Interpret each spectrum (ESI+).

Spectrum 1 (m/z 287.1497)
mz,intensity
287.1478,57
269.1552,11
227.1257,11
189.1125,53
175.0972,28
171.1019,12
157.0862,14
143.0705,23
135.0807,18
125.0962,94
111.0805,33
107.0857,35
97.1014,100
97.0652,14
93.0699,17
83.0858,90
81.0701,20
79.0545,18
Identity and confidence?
Ion formula C14H23O6+; adduct and structure open. (p = 0.99). Eluted at 216 s.
Peak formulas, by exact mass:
m/z 79.0545 C6H7+
m/z 81.0701 C6H9+
m/z 83.0858 C6H11+
m/z 93.0699 C7H9+ loss of C7H14O6
m/z 97.0652 C6H9O+ loss of C8H14O5
m/z 97.1014 C7H13+ loss of C7H10O6
m/z 107.0857 C8H11+ loss of C6H12O6
m/z 111.0805 C7H11O+ loss of C7H12O5
m/z 143.0705 C7H11O3+ loss of C7H12O3
m/z 157.0862 C8H13O3+ loss of C6H10O3
m/z 171.1019 C9H15O3+ loss of C5H8O3
m/z 175.0972 C8H15O4+ loss of C6H8O2
m/z 189.1125 C9H17O4+ loss of C5H6O2
m/z 287.1478 C14H23O6+ precursor

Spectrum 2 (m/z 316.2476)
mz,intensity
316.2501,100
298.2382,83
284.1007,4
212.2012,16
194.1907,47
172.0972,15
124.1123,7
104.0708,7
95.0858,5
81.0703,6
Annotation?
Tentative composition C17H34NO4+. (p = 0.80). Eluted at 241 s.
Peak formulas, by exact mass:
m/z 81.0703 C6H9+
m/z 95.0858 C7H11+
m/z 104.0708 C4H10NO2+
m/z 124.1123 C8H14N+ loss of C9H20O4
m/z 172.0972 C8H14NO3+ loss of C9H20O
m/z 194.1907 C13H24N+ loss of C4H10O4
m/z 212.2012 C13H26NO+ loss of C4H8O3
m/z 298.2382 C17H32NO3+ loss of H2O
m/z 316.2501 C17H34NO4+ precursor

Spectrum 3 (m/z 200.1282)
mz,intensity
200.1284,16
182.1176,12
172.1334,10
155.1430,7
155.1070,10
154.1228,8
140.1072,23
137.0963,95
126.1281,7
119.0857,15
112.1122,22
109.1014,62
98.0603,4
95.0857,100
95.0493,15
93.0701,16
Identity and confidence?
Ion formula C10H18NO3+; adduct and structure open. (p = 1.00). Eluted at 201 s.
Peak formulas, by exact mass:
m/z 93.0701 C7H9+ loss of C3H9NO3
m/z 95.0493 C6H7O+ loss of C4H11NO2
m/z 95.0857 C7H11+ loss of C3H7NO3
m/z 98.0603 C5H8NO+ loss of C5H10O2
m/z 109.1014 C8H13+ loss of C2H5NO3
m/z 112.1122 C7H14N+ loss of C3H4O3
m/z 119.0857 C9H11+ loss of CH7NO3
m/z 126.1281 C8H16N+ loss of C2H2O3
m/z 137.0963 C9H13O+ loss of CH5NO2
m/z 140.1072 C8H14NO+ loss of C2H4O2
m/z 154.1228 C9H16NO+ loss of CH2O2
m/z 155.1070 C9H15O2+ loss of CH3NO
m/z 172.1334 C9H18NO2+ loss of CO
m/z 182.1176 C10H16NO2+ loss of H2O
m/z 200.1284 C10H18NO3+ precursor

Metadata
Source given for the study: Homo sapiens
Instrument: Q Exactive
Preparation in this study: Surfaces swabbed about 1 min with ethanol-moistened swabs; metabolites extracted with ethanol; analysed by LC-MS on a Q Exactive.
Material: surface swab
Extract: ethanol
Setting: house
Data set: Homechem LCMS data
